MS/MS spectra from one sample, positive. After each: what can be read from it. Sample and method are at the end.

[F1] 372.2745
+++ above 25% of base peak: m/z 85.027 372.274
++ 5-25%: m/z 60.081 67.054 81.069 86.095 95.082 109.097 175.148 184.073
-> Level 3: CAR 13:1;O | C20H37NO5 | [M+H]+. Elutes at 649 s.
Peaks:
60.081 = C3H10N+
67.054 = C5H7+
81.069 = C6H9+
85.027 = C4H5O2+
86.095 = C5H12N+
372.274 = C20H38NO5+ (precursor)

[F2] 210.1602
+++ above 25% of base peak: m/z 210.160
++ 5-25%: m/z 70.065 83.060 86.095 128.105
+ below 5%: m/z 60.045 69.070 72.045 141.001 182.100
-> Ion C11H20N3O+, likely [M+H]+ of C11H19N3O; structure open. Elutes at 413 s.
Possible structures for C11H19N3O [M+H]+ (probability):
N-[5-(1H-pyrrol-2-ylamino)pentyl]acetamide, CC(=O)NCCCCCNc1ccc[nH]1: 18%
not listed: 82%
Peaks:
60.045 = C2H6NO+
69.070 = C5H9+
70.065 = C4H8N+
72.045 = C3H6NO+
83.060 = C4H7N2+
86.095 = C5H12N+
210.160 = C11H20N3O+ (precursor)

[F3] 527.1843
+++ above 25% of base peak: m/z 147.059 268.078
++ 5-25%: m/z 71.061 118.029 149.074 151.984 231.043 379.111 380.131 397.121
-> Ion C19H35N4O9S2+, likely [M+H]+ of C19H34N4O9S2; structure open. Elutes at 467 s.
Possible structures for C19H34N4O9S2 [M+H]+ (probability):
CC(C)(CO)C(O)C(=O)NCCC(=O)NCCSSCC(NC(=O)CCC(N)C(=O)O)C(=O)O (in silico): 21%
not listed: 79%
Peaks:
71.061 = C3H7N2+
118.029 = C7H4NO+
380.131 = C17H24N4O2S2+•

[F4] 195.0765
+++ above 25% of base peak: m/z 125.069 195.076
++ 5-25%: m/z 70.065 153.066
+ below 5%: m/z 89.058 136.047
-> Ion formula C9H11N2O3+; adduct and structure open. This ion alone may not settle the call. Elutes at 139 s.
Peaks:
70.065 = C4H8N+
125.069 = C6H9N2O+ (loss of C3H2O2)
195.076 = C9H11N2O3+ (precursor)

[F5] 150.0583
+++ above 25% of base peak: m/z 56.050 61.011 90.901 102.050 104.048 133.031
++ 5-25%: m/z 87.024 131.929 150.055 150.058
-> C5H11NO2S, seen as [M+H]+; assigned to Methionine, CSCCC(N)C(=O)O. Elutes at 63 s.
Possible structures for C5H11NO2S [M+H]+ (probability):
Methionine, CSCCC(N)C(=O)O: 91%
not listed: 9%
Peaks:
56.050 = C3H6N+ (loss of C2H6O2S)
61.011 = C2H5S+ (loss of C3H7NO2)
133.031 = C5H9O2S+ (loss of NH3)
150.058 = C5H12NO2S+ (precursor)

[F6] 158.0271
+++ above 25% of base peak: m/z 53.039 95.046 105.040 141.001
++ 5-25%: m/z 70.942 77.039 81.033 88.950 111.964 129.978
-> Ion formula C6H8NO2S+; adduct and structure open. Elutes at 265 s.
Peaks:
53.039 = C4H5+
77.039 = C6H5+ (loss of H3NO2S)
81.033 = C5H5O+ (loss of CH3NOS)
141.001 = C6H5O2S+ (loss of NH3)

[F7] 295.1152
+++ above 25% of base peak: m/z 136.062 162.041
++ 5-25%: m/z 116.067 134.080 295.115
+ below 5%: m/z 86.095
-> Ion C11H15N6O4+, likely [M+H]+ of C11H14N6O4; structure open. Elutes at 498 s.
Possible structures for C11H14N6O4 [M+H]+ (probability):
COC(=O)C(NC(=O)Nc1ncnc2nc[nH]c12)C(C)O (in silico): 21%
not listed: 79%
Peaks:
86.095 = C5H12N+
134.080 = C5H12NO3+
162.041 = C8H6N2O2+•
295.115 = C11H15N6O4+ (precursor)

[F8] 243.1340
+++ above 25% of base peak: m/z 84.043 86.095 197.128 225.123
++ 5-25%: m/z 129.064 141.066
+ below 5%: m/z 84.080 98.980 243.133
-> Ion formula C11H19N2O4+; adduct and structure open. This ion alone may not settle the call. Elutes at 503 s.
Peaks:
84.043 = C4H6NO+
86.095 = C5H12N+
141.066 = C6H9N2O2+
243.133 = C11H19N2O4+ (precursor)

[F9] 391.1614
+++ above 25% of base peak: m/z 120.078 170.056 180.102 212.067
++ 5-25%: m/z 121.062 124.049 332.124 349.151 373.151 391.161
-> Ion C18H23N4O6+, likely [M+H]+ of C18H22N4O6; structure open. Likely class: Carboxylic acids and derivatives. Elutes at 551 s.
Peaks:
121.062 = C6H7N3+•
124.049 = C5H6N3O+
170.056 = C8H10O4+•
212.067 = C10H12O5+•
391.161 = C18H23N4O6+ (precursor)

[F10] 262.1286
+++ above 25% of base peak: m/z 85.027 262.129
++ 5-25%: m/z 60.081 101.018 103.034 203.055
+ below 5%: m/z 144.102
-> Fragments are those of a acylcarnitine. Mass fits CAR 4:1;O2, C11H19NO6, as [M+H]+. Elutes at 71 s.
Peaks:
60.081 = C3H10N+
85.027 = C4H5O2+
262.129 = C11H20NO6+ (precursor)

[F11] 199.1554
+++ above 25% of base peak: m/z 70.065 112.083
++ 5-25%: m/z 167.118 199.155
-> Ion formula C9H19N4O+; adduct and structure open. Elutes at 418 s.
Peaks:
70.065 = C4H8N+
199.155 = C9H19N4O+ (precursor)

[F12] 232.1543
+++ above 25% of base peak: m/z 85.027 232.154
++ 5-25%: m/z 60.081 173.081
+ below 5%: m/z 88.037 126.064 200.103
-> Lipid: CAR 4:0 (C11H21NO4, [M+H]+). Elutes at 391 s.
Peaks:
60.081 = C3H10N+
85.027 = C4H5O2+
232.154 = C11H22NO4+ (precursor)

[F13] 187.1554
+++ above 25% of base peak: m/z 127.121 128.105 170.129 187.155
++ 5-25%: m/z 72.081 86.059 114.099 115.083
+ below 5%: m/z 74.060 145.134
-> [M+H]+, C8H18N4O, CCC(=O)NCCCCN=C(N)N, C3:0 Agmatine [level 2]. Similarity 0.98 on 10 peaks. Elutes at 149 s.
Peaks:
72.081 = C4H10N+
74.060 = C3H8NO+
86.059 = C4H8NO+ from *CNC(=O)CC
127.121 = C7H15N2+ (loss of CH4N2O)
145.134 = C7H17N2O+ (loss of CH2N2)
187.155 = C8H19N4O+ (precursor)

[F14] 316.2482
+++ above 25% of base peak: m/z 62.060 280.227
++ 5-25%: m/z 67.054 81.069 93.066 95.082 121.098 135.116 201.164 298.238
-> Ion formula C17H34NO4+; adduct and structure open. This ion alone may not settle the call. Elutes at 655 s.
Peaks:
62.060 = C2H8NO+
67.054 = C5H7+
81.069 = C6H9+
135.116 = C10H15+

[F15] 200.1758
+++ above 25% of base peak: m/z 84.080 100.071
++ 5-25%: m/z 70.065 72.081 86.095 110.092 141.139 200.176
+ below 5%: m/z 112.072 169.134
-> Ion formula C10H22N3O+; adduct and structure open. Elutes at 106 s.
Peaks:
70.065 = C4H8N+
72.081 = C4H10N+
84.080 = C5H10N+
86.095 = C5H12N+
141.139 = C8H17N2+ (loss of C2H5NO)
200.176 = C10H22N3O+ (precursor)

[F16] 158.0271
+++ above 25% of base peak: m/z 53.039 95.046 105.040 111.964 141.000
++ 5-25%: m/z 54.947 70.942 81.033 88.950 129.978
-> Ion formula C6H8NO2S+; adduct and structure open. Likely class: Benzene and substituted derivatives. Elutes at 145 s.
Peaks:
53.039 = C4H5+
81.033 = C5H5O+ (loss of CH3NOS)
141.000 = C6H5O2S+ (loss of NH3)

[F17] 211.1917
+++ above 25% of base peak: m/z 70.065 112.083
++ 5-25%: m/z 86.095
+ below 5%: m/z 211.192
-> Ion formula C11H23N4+; adduct and structure open. Elutes at 582 s.
Peaks:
70.065 = C4H8N+
86.095 = C5H12N+
211.192 = C11H23N4+ (precursor)

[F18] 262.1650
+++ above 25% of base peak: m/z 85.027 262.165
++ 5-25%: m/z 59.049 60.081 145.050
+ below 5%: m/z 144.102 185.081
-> [M+H]+ of CAR 5:0;O, C12H23NO5 (rule-based lipid annotation). Elutes at 171 s.
Peaks:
59.049 = C3H7O+
60.081 = C3H10N+
85.027 = C4H5O2+
262.165 = C12H24NO5+ (precursor)

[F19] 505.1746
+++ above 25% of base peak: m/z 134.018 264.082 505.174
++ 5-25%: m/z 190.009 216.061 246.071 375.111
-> Best formula C22H23F3N8OS as [M+H]+; not identified further. Elutes at 417 s.
Peaks:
134.018 = C3H5FN3S+
246.071 = C14H10F2NO+
505.174 = C22H24F3N8OS+ (precursor)

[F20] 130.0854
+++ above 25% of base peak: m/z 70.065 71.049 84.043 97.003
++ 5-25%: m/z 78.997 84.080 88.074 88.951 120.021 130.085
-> Ion formula C6H12NO2+; adduct and structure open. Elutes at 235 s.
Possible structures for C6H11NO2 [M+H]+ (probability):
4-Acetamidobutanal, CC(=O)NCCCC=O: 10%
1-(2-hydroxypyrrolidin-1-yl)ethanone, CC(=O)N1CCCC1O: 6%
(2,4-dimethyl-5H-1,3-oxazol-4-yl)methanol, CC1=NC(C)(CO)CO1: 5%
not listed: 79%
Peaks:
70.065 = C4H8N+ (loss of C2H4O2)
71.049 = C4H7O+ (loss of C2H5NO)
84.043 = C4H6NO+ (loss of C2H6O)
84.080 = C5H10N+ (loss of CH2O2)
130.085 = C6H12NO2+ (precursor)

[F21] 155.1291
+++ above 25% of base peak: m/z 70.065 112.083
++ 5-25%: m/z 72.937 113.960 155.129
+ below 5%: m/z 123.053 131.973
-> Ion formula C7H15N4+; adduct and structure open. This ion alone may not settle the call. Elutes at 108 s.
Peaks:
70.065 = C4H8N+ (loss of C3H7N3)
155.129 = C7H15N4+ (precursor)

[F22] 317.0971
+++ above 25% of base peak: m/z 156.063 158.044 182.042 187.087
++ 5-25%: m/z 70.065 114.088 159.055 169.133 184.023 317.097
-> Ion C11H14N6NaO4+, likely [M+Na]+ of C11H14N6O4; structure open. This ion alone may not settle the call. Elutes at 491 s.
Peaks:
70.065 = C4H8N+
156.063 = C5H8N4O2+•
158.044 = C6H8NO4+
182.042 = C7H5N5Na+
184.023 = C8H5N2NaO2+•
317.097 = C11H14N6NaO4+ (precursor)

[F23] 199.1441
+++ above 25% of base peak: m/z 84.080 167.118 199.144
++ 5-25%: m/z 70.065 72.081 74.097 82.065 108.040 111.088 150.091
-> Ion formula C10H19N2O2+; adduct and structure open. Elutes at 395 s.
Peaks:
70.065 = C4H8N+
72.081 = C4H10N+
74.097 = C4H12N+
82.065 = C5H8N+
84.080 = C5H10N+
199.144 = C10H19N2O2+ (precursor)

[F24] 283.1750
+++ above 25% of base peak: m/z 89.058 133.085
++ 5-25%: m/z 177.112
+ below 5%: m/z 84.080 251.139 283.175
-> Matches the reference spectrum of Hexaethylene glycol. Formula C12H26O7, ion [M+H]+, structure C(COCCOCCOCCOCCO)OCCO. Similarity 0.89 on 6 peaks. Elutes at 488 s.
Peaks:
133.085 = C6H13O3+ from *CCOCCOCCO
283.175 = C12H27O7+ (precursor)

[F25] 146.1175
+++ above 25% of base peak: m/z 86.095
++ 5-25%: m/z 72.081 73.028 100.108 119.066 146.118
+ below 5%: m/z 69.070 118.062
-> Ion formula C7H16NO2+; adduct and structure open. Elutes at 432 s.
Peaks:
72.081 = C4H10N+ (loss of C3H6O2)
73.028 = C3H5O2+ (loss of C4H11N)
86.095 = C5H12N+ (loss of C2H4O2)
146.118 = C7H16NO2+ (precursor)

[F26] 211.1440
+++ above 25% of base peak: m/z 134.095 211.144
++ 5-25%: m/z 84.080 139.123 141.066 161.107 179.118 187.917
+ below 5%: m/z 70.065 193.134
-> Ion formula C11H19N2O2+; adduct and structure open. Elutes at 496 s.
Peaks:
70.065 = C4H8N+
84.080 = C5H10N+
134.095 = C9H12N+ (loss of C2H7NO2)
139.123 = C8H15N2+ (loss of C3H4O2)
141.066 = C6H9N2O2+ (loss of C5H10)
211.144 = C11H19N2O2+ (precursor)

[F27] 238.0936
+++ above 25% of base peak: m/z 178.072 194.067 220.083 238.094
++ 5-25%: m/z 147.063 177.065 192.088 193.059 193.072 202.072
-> [M+H]+, C9H11N5O3, CC(O)C(O)c1cnc2[nH]c(N)nc(=O)c2n1, Biopterin [level 2]. Elutes at 97 s.

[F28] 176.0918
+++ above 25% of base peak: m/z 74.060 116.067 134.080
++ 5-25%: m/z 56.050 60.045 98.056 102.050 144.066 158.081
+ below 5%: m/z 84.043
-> Ion C7H14NO4+, likely [M+H]+ of C7H13NO4; structure open. Elutes at 221 s.
Peaks:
56.050 = C3H6N+
60.045 = C2H6NO+
74.060 = C3H8NO+
84.043 = C4H6NO+ (loss of C3H8O3)
134.080 = C5H12NO3+ (loss of C2H2O)

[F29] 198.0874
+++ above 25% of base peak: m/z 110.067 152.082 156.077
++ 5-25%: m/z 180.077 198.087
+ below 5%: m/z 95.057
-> [M+H]+, C8H11N3O3, CC(=O)NC(Cc1cnc[nH]1)C(=O)O, N-Acetylhistidine [level 2] Stereochemistry is not determined. Elutes at 58 s.

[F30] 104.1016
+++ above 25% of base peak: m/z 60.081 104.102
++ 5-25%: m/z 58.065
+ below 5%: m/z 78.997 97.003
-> Not annotated. Elutes at 285 s.

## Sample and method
Sample origin: Caenorhabditis elegans
Acquired on: Q Exactive HF
Run details: material: worm body (endo-metabolome); genotype: cest-33 mutant; method: positive ion mode
Data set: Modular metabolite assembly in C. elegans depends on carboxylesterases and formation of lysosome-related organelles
